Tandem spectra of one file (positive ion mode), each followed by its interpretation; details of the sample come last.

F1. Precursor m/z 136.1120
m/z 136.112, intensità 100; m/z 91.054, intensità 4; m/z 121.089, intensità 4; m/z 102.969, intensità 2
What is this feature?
Composition C9H14N+; not identified further. Elutes at 247 s.
Annotated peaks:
136.112 = C9H14N+ (precursor)
121.089 = C8H11N+•
91.054 = C7H7+ loss of C2H7N

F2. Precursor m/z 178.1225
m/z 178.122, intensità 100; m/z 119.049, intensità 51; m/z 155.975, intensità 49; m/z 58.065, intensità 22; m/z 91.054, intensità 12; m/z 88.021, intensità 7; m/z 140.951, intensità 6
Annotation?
Composition C11H16NO+; not identified further. Elutes at 278 s.
Ranked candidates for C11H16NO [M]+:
trimethyl(phenacyl)azanium, C[N+](C)(C)CC(=O)c1ccccc1 (0.23)
(3-formylphenyl)methyl-trimethylazanium, C[N+](C)(C)Cc1cccc(C=O)c1 (0.18)
(2-formylphenyl)methyl-trimethylazanium, C[N+](C)(C)Cc1ccccc1C=O (0.17)
(4-formylphenyl)methyl-trimethylazanium, C[N+](C)(C)Cc1ccc(C=O)cc1 (0.04)
not listed (0.38)
Annotated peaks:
178.122 = C11H16NO+ (precursor)
119.049 = C8H7O+ loss of C3H9N
91.054 = C7H7+ loss of C4H9NO
58.065 = C3H8N+

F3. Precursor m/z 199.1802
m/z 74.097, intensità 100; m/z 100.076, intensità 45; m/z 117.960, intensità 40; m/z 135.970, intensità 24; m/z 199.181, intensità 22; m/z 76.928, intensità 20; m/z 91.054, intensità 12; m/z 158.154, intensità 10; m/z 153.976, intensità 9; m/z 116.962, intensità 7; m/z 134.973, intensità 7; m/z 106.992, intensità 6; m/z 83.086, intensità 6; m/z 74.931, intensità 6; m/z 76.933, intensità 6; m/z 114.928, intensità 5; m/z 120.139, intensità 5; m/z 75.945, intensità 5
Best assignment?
Likely formula C11H22N2O ([M+H]+, ion C11H23N2O+). Elutes at 292 s.
Ranked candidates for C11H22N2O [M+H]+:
3-cyclohexyl-1,1-diethylurea, CCN(CC)C(=O)NC1CCCCC1 (0.38)
not listed (0.62)
Annotated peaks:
199.181 = C11H23N2O+ (precursor)
158.154 = C9H20NO+ loss of C2H3N
100.076 = C5H10NO+ loss of C6H13N
91.054 = C7H7+
83.086 = C6H11+
74.097 = C4H12N+

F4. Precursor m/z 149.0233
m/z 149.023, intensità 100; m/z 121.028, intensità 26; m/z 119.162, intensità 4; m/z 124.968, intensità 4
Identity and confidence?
Composition C8H5O3+; not identified further. Elutes at 456 s.
Annotated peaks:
149.023 = C8H5O3+ (precursor)
121.028 = C7H5O2+ loss of CO

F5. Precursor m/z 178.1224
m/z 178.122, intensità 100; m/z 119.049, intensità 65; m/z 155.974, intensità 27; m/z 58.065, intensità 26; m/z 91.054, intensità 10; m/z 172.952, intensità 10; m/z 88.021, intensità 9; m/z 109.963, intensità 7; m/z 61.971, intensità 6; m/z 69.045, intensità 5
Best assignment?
Composition C11H16NO+; not identified further. Elutes at 146 s.
Ranked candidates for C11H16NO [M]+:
trimethyl(phenacyl)azanium, C[N+](C)(C)CC(=O)c1ccccc1 (0.23)
(3-formylphenyl)methyl-trimethylazanium, C[N+](C)(C)Cc1cccc(C=O)c1 (0.18)
(2-formylphenyl)methyl-trimethylazanium, C[N+](C)(C)Cc1ccccc1C=O (0.17)
(4-formylphenyl)methyl-trimethylazanium, C[N+](C)(C)Cc1ccc(C=O)cc1 (0.04)
not listed (0.38)
Annotated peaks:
178.122 = C11H16NO+ (precursor)
119.049 = C8H7O+ loss of C3H9N
91.054 = C7H7+ loss of C4H9NO
58.065 = C3H8N+

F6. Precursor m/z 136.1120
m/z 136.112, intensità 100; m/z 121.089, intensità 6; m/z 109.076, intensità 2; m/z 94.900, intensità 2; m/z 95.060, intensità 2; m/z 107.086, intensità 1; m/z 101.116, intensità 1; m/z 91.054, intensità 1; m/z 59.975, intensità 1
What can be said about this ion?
Composition C9H14N+; not identified further. Elutes at 500 s.
Annotated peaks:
136.112 = C9H14N+ (precursor)
121.089 = C8H11N+•
107.086 = C8H11+ loss of CH3N
91.054 = C7H7+ loss of C2H7N

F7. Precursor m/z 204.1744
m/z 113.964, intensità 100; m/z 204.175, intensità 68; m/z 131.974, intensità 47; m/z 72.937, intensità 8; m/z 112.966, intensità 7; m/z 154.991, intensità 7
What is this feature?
No confident match or formula. Elutes at 520 s.

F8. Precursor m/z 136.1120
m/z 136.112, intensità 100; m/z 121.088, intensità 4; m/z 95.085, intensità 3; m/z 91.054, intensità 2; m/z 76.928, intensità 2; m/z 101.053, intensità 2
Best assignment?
Composition C9H14N+; not identified further. Elutes at 277 s.
Annotated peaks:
136.112 = C9H14N+ (precursor)
121.088 = C8H11N+•
95.085 = C7H11+ loss of C2H3N
91.054 = C7H7+ loss of C2H7N

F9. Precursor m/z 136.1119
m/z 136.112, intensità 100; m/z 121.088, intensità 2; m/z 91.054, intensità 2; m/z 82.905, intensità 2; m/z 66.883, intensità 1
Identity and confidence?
Composition C9H14N+; not identified further. Elutes at 216 s.
Annotated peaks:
136.112 = C9H14N+ (precursor)
121.088 = C8H11N+•
91.054 = C7H7+ loss of C2H7N

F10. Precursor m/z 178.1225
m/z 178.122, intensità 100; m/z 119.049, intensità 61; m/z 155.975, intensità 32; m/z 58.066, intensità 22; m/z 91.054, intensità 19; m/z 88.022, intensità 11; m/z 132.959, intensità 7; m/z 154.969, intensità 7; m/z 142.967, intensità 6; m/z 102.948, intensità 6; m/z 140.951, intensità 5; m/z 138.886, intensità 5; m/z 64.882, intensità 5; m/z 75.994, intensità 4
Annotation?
Composition C11H16NO+; not identified further. Elutes at 248 s.
Ranked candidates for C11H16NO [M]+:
trimethyl(phenacyl)azanium, C[N+](C)(C)CC(=O)c1ccccc1 (0.23)
(3-formylphenyl)methyl-trimethylazanium, C[N+](C)(C)Cc1cccc(C=O)c1 (0.18)
(2-formylphenyl)methyl-trimethylazanium, C[N+](C)(C)Cc1ccccc1C=O (0.17)
(4-formylphenyl)methyl-trimethylazanium, C[N+](C)(C)Cc1ccc(C=O)cc1 (0.04)
not listed (0.38)
Annotated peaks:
178.122 = C11H16NO+ (precursor)
119.049 = C8H7O+ loss of C3H9N
91.054 = C7H7+ loss of C4H9NO
58.066 = C3H8N+

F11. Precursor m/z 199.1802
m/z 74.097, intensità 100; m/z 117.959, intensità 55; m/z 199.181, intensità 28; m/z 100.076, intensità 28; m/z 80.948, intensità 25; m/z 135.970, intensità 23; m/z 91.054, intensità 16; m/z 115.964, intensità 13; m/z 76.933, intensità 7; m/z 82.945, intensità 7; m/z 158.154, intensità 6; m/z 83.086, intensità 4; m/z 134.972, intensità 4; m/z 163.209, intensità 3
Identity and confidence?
Likely formula C11H22N2O ([M+H]+, ion C11H23N2O+). Elutes at 539 s.
Ranked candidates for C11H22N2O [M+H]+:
3-cyclohexyl-1,1-diethylurea, CCN(CC)C(=O)NC1CCCCC1 (0.38)
not listed (0.62)
Annotated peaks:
199.181 = C11H23N2O+ (precursor)
158.154 = C9H20NO+ loss of C2H3N
100.076 = C5H10NO+ loss of C6H13N
91.054 = C7H7+
74.097 = C4H12N+

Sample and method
Organism: Rattus norvegicus
Instrument: Q Exactive
Preparation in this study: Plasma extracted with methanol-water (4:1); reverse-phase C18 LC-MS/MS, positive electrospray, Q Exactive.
Material: blood plasma
Latitude and longitude as deposited: 40.10 N, 102.50 W
Method: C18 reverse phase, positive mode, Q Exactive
Time: day 60
Treatment: control diet
Extract: methanol-water (4:1)
Strain: Sprague-Dawley
Light cycle: circadian disruption
Project: ONR Primary - Rat - plasma
MassIVE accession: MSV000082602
